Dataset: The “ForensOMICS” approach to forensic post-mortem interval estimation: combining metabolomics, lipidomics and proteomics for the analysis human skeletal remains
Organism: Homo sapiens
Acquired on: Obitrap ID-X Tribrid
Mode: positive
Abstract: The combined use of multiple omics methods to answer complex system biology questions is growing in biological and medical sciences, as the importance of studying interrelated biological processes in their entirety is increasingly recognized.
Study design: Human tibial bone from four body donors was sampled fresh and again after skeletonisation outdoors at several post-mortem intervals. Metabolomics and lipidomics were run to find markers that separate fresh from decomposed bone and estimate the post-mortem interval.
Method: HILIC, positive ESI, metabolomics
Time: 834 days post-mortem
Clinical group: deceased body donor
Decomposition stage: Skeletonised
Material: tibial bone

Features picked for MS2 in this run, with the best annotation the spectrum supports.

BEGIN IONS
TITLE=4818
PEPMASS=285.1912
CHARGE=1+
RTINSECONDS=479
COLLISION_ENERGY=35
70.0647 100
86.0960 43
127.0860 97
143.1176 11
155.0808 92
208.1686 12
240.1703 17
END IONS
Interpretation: Ion C13H25N4O3+, likely [M+H]+ of C13H24N4O3; structure open. Likely class: Polypeptides.
Possible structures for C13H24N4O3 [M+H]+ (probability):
- CC(C)CC(NC(=O)C1CCCN1C(=O)CN)C(N)=O (in silico) 6%
- CCC(C)C(NC(=O)C1CCCN1C(=O)CN)C(N)=O (in silico) 4%
- other 90%
Peak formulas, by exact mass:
- 240.1703 C12H22N3O2+ (loss of CH3NO)
- 155.0808 C7H11N2O2+
- 143.1176 C7H15N2O+
- 127.0860 C6H11N2O+
- 86.0960 C5H12N+
- 70.0647 C4H8N+

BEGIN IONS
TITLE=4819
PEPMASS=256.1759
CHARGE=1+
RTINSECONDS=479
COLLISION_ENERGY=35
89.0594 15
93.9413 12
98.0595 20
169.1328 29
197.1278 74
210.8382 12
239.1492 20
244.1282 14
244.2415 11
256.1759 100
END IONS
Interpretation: Ion C11H22N5O2+, likely [M+H]+ of C11H21N5O2; structure open.
Possible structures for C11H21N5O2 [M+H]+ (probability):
- CC(C)C1NC(=O)C(CCCNC(=N)N)NC1=O (in silico) 15%
- CC1CC(C(N)=O)NC(=O)C1CCCN=C(N)N 3%
- CC1CC(NC(=O)CCCCN=C(N)N)C(=O)N1 3%
- other 79%
Peak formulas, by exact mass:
- 256.1759 C11H22N5O2+ precursor
- 239.1492 C11H19N4O2+ (loss of NH3)
- 197.1278 C10H17N2O2+ (loss of CH5N3)
- 169.1328 C9H17N2O+ (loss of C2H5N3O)
- 98.0595 C5H8NO+

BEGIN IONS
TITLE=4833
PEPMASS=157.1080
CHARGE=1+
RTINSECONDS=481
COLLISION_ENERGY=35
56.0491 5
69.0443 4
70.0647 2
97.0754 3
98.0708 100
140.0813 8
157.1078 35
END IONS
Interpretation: Ion formula C6H13N4O+; adduct and structure open.
Possible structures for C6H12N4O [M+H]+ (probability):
- 3-(4,5-dihydro-1H-imidazol-2-ylamino)propanamide, NC(=O)CCNC1=NCCN1 15%
- NC(=O)CC1CCN=C(N)N1 (in silico) 4%
- NC(=O)CCN1CCN=C1N (in silico) 4%
- other 77%
Peak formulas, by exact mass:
- 157.1078 C6H13N4O+ precursor
- 140.0813 C6H10N3O+ (loss of NH3)
- 98.0708 C4H8N3+ (loss of C2H5NO)
- 69.0443 C3H5N2+ (loss of C3H8N2O)
- 56.0491 C3H6N+

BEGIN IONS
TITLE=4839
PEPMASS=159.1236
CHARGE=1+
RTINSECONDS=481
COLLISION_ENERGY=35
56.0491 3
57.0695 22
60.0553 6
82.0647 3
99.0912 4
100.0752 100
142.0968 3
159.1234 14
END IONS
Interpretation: Ion C6H15N4O+, likely [M+H]+ of C6H14N4O; structure open.
Peak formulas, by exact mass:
- 159.1234 C6H15N4O+ precursor
- 100.0752 C5H10NO+ (loss of CH5N3)
- 99.0912 C5H11N2+ (loss of CH4N2O)
- 57.0695 C4H9+

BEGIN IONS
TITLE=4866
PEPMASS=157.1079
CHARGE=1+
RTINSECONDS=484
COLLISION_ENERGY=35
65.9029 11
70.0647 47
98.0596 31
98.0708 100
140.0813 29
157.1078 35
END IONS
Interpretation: Ion C6H13N4O+, likely [M+H]+ of C6H12N4O; structure open.
Possible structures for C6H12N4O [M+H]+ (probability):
- 2-amino-4-(3-aminopropyl)-1,4-dihydroimidazol-5-one, NCCCC1N=C(N)NC1=O 9%
- 6-hydrazinylidene-5,5-dimethyldiazinan-3-one, CC1(C)CC(=O)NNC1=NN 5%
- 2-(6-oxopiperidin-3-yl)guanidine, NC(N)=NC1CCC(=O)NC1 5%
- other 81%
Peak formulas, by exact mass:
- 157.1078 C6H13N4O+ precursor
- 140.0813 C6H10N3O+ (loss of NH3)
- 98.0708 C4H8N3+ (loss of C2H5NO)
- 98.0596 C5H8NO+ (loss of CH5N3)
- 70.0647 C4H8N+ (loss of C2H5N3O)

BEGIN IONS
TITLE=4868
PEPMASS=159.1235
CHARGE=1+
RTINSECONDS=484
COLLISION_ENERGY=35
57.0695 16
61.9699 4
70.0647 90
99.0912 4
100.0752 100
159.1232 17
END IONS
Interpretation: Ion C6H15N4O+, likely [M+H]+ of C6H14N4O; structure open.
Possible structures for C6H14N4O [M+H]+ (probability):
- 2-[(4S)-4-amino-5-oxopentyl]guanidine, N=C(N)NCCCC(N)C=O 13%
- N-[3-(diaminomethylideneamino)propyl]acetamide, CC(=O)NCCCN=C(N)N 3%
- other 84%
Peak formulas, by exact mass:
- 159.1232 C6H15N4O+ precursor
- 100.0752 C5H10NO+ (loss of CH5N3)
- 70.0647 C4H8N+ (loss of C2H7N3O)
- 57.0695 C4H9+

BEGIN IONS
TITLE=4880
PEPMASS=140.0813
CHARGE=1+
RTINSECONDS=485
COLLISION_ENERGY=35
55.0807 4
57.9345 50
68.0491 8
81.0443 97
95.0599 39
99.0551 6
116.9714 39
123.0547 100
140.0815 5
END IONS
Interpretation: Ion C6H10N3O+, likely [M+H]+ of C6H9N3O; structure open.
Possible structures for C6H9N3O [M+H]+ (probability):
- 3-(1H-imidazol-5-yl)propanamide, NC(=O)CCc1cnc[nH]1 10%
- other 90%
Peak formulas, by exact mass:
- 140.0815 C6H10N3O+ precursor
- 123.0547 C6H7N2O+ (loss of NH3)
- 99.0551 C4H7N2O+ (loss of C2H3N)
- 95.0599 C5H7N2+ (loss of CH3NO)
- 81.0443 C4H5N2+ (loss of C2H5NO)
- 68.0491 C4H6N+ (loss of C2H4N2O)

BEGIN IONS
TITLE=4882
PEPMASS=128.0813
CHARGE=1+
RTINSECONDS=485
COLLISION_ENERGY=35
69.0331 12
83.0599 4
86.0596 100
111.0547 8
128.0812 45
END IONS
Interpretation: Ion formula C5H10N3O+; adduct and structure open.
Peak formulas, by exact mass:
- 128.0812 C5H10N3O+ precursor
- 111.0547 C5H7N2O+ (loss of NH3)
- 86.0596 C4H8NO+ (loss of CH2N2)
- 83.0599 C4H7N2+ (loss of CH3NO)
- 69.0331 C4H5O+ (loss of CH5N3)

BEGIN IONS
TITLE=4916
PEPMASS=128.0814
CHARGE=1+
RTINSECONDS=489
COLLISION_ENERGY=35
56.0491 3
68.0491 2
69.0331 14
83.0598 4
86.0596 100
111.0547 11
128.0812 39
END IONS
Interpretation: Ion formula C5H10N3O+; adduct and structure open.
Peak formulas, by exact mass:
- 128.0812 C5H10N3O+ precursor
- 111.0547 C5H7N2O+ (loss of NH3)
- 86.0596 C4H8NO+ (loss of CH2N2)
- 83.0598 C4H7N2+ (loss of CH3NO)
- 69.0331 C4H5O+ (loss of CH5N3)

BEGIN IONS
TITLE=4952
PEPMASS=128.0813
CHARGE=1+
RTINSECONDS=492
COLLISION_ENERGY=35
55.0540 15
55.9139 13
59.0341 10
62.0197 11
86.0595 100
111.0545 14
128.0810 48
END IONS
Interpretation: Ion formula C5H10N3O+; adduct and structure open.
Possible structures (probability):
- 4-guanidinobutanoic acid, NC(N)=NCCCC(=O)O as [M+H-H2O]+ 7%
- NC1=NCCCC(=O)N1 as [M+H]+ (in silico) 4%
- other 89%
Peak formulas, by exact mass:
- 128.0810 C5H10N3O+ precursor
- 111.0545 C5H7N2O+ (loss of NH3)
- 86.0595 C4H8NO+ (loss of CH2N2)
- 55.0540 C4H7+ (loss of CH3N3O)

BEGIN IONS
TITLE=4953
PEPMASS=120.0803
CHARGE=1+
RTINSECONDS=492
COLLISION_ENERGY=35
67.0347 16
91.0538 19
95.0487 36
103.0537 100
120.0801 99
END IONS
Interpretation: Ion formula C8H10N+; adduct and structure open.
Peak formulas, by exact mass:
- 120.0801 C8H10N+ precursor
- 103.0537 C8H7+ (loss of NH3)
- 91.0538 C7H7+ (loss of CH3N)

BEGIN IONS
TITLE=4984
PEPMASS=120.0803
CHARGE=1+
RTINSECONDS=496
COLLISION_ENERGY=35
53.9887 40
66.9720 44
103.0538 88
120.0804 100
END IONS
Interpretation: Ion formula C8H10N+; adduct and structure open.
Peak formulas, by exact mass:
- 120.0804 C8H10N+ precursor
- 103.0538 C8H7+ (loss of NH3)

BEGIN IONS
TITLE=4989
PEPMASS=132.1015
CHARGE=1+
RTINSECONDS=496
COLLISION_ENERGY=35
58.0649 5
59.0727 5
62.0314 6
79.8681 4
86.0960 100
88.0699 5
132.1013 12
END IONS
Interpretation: Ion formula C6H14NO2+; adduct and structure open.
Peak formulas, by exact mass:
- 132.1013 C6H14NO2+ precursor
- 86.0960 C5H12N+ (loss of CH2O2)
- 58.0649 C3H8N+ (loss of C3H6O2)

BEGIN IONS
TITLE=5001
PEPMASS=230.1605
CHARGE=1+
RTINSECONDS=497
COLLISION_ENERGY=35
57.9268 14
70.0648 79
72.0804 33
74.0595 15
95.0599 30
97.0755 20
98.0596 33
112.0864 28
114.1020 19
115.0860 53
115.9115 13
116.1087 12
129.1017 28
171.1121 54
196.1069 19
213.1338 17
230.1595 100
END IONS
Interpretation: Ion C9H20N5O2+, likely [M+H]+ of C9H19N5O2; structure open. Likely class: Carboxylic acids and derivatives.
Possible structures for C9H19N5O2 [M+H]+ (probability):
- 2-amino-5-(diaminomethylideneamino)-N-propanoylpentanamide, CCC(=O)NC(=O)C(N)CCCN=C(N)N 30%
- CCC(=O)NC(CCCN=C(N)N)C(N)=O (in silico) 7%
- CC(=O)CNC(=O)C(N)CCCN=C(N)N 3%
- other 60%
Peak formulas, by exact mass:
- 230.1595 C9H20N5O2+ precursor
- 213.1338 C9H17N4O2+ (loss of NH3)
- 171.1121 C8H15N2O2+ (loss of CH5N3)
- 129.1017 C6H13N2O+
- 115.0860 C5H11N2O+
- 114.1020 C5H12N3+
- 112.0864 C5H10N3+
- 98.0596 C5H8NO+
- 97.0755 C5H9N2+
- 95.0599 C5H7N2+
- 74.0595 C3H8NO+
- 72.0804 C4H10N+
- 70.0648 C4H8N+

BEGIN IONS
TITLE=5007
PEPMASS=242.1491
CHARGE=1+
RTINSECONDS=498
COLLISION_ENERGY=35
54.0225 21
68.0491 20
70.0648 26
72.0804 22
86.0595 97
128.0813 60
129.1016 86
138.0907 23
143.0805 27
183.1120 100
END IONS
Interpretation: Ion C11H20N3O3+, likely [M+H]+ of C11H19N3O3; structure open. Likely class: Carboxylic acids and derivatives.
Peak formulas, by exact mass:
- 183.1120 C9H15N2O2+ (loss of C2H5NO)
- 143.0805 C6H11N2O2+ (loss of C5H9NO)
- 138.0907 C8H12NO+
- 129.1016 C6H13N2O+
- 128.0813 C5H10N3O+
- 86.0595 C4H8NO+
- 72.0804 C4H10N+
- 70.0648 C4H8N+
- 68.0491 C4H6N+

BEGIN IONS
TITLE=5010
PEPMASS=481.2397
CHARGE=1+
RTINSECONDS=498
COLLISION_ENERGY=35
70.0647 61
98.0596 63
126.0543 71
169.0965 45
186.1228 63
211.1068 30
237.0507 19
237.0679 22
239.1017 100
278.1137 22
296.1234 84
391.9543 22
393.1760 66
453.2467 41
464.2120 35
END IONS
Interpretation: Ion C21H33N6O7+, likely [M+H]+ of C21H32N6O7; structure open.
Possible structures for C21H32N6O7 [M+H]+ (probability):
- CC(NC(=O)C1CCCN1C(=O)CNC(=O)C1CC(O)CN1C(=O)C1CCCN1C=O)C(N)=O (in silico) 22%
- other 78%
Peak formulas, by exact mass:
- 464.2120 C21H30N5O7+ (loss of NH3)
- 296.1234 C13H18N3O5+
- 278.1137 C15H18O5+•
- 239.1017 C11H15N2O4+
- 211.1068 C10H15N2O3+
- 186.1228 C8H16N3O2+
- 169.0965 C8H13N2O2+
- 126.0543 C6H8NO2+
- 98.0596 C5H8NO+
- 70.0647 C4H8N+

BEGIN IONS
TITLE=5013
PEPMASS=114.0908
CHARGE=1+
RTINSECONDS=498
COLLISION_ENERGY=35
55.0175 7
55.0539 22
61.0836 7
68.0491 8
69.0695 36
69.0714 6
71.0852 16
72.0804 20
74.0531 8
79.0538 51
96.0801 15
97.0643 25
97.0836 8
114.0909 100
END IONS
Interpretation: Ion formula C6H12NO+; adduct and structure open. Likely class: Lactams.
Peak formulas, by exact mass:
- 114.0909 C6H12NO+ precursor
- 97.0643 C6H9O+ (loss of NH3)
- 96.0801 C6H10N+ (loss of H2O)
- 79.0538 C6H7+ (loss of H2O + NH3)
- 72.0804 C4H10N+ (loss of C2H2O)
- 71.0852 C5H11+ (loss of HNCO)
- 69.0695 C5H9+ (loss of CH3NO)
- 68.0491 C4H6N+ (loss of C2H6O)
- 55.0539 C4H7+ (loss of C2H5NO)
- 55.0175 C3H3O+ (loss of C3H9N)

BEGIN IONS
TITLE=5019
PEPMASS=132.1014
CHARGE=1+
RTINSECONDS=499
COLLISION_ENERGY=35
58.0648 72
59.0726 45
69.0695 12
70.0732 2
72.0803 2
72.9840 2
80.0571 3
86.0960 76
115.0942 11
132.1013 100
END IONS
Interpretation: Ion C6H14NO2+, likely [M+H]+ of C6H13NO2; structure open.
Possible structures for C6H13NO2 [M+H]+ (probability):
- Alanine betaine, CC(C(=O)[O-])[N+](C)(C)C 24%
- Leucine, CC(C)CC(N)C(=O)O 6%
- Isoleucine, CCC(C)C(N)C(=O)O 6%
- other 64%
Peak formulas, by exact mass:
- 132.1013 C6H14NO2+ precursor
- 86.0960 C5H12N+ (loss of CH2O2)
- 69.0695 C5H9+ (loss of CH5NO2)
- 58.0648 C3H8N+ (loss of C3H6O2)

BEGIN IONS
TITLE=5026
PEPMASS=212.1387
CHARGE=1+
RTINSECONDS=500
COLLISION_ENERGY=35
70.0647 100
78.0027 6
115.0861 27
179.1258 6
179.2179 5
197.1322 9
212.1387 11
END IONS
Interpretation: Ion C10H18N3O2+, likely [M+H]+ of C10H17N3O2; structure open. Likely class: Carboxylic acids and derivatives.
Peak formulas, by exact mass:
- 212.1387 C10H18N3O2+ precursor
- 115.0861 C5H11N2O+ (loss of C5H7NO)
- 70.0647 C4H8N+

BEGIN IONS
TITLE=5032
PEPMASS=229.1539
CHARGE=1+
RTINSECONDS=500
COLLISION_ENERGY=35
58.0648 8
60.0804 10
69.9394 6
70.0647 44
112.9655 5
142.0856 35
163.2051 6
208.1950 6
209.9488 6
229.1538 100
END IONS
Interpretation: Ion formula C11H21N2O3+; adduct and structure open.
Possible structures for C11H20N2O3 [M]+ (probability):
- Tmap, CC(C(=O)N1CCCC1C(=O)[O-])[N+](C)(C)C 30%
- other 70%
Peak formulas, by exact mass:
- 229.1538 C11H21N2O3+ precursor
- 142.0856 C7H12NO2+ (loss of C4H9NO)
- 70.0647 C4H8N+
- 60.0804 C3H10N+
- 58.0648 C3H8N+

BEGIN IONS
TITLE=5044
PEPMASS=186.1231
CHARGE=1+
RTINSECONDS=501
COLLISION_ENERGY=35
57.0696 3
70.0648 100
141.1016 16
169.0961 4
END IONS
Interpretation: Ion formula C8H16N3O2+; adduct and structure open. Likely class: Carboxylic acids and derivatives.
Peak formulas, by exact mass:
- 169.0961 C8H13N2O2+ (loss of NH3)
- 141.1016 C7H13N2O+ (loss of CH3NO)
- 70.0648 C4H8N+

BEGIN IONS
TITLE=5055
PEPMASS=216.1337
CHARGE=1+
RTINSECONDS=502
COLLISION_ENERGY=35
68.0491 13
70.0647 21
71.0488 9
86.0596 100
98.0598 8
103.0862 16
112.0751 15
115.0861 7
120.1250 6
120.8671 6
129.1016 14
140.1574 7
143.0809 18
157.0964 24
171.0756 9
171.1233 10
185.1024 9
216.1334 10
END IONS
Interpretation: Ion C9H18N3O3+, likely [M+H]+ of C9H17N3O3; structure open. Likely class: Carboxylic acids and derivatives.
Possible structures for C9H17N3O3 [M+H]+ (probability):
- CCNC(=O)CNC(=O)C1CC(O)CN1 43%
- CN(C)C(=O)CNC(=O)C1CC(O)CN1 36%
- other 21%
Peak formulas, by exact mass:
- 216.1334 C9H18N3O3+ precursor
- 171.0756 C7H11N2O3+ (loss of C2H7N)
- 157.0964 C7H13N2O2+ (loss of C2H5NO)
- 143.0809 C6H11N2O2+ (loss of C3H7NO)
- 129.1016 C6H13N2O+ (loss of C3H5NO2)
- 115.0861 C5H11N2O+
- 112.0751 C6H10NO+
- 103.0862 C4H11N2O+
- 98.0598 C5H8NO+
- 86.0596 C4H8NO+
- 71.0488 C4H7O+
- 70.0647 C4H8N+
- 68.0491 C4H6N+
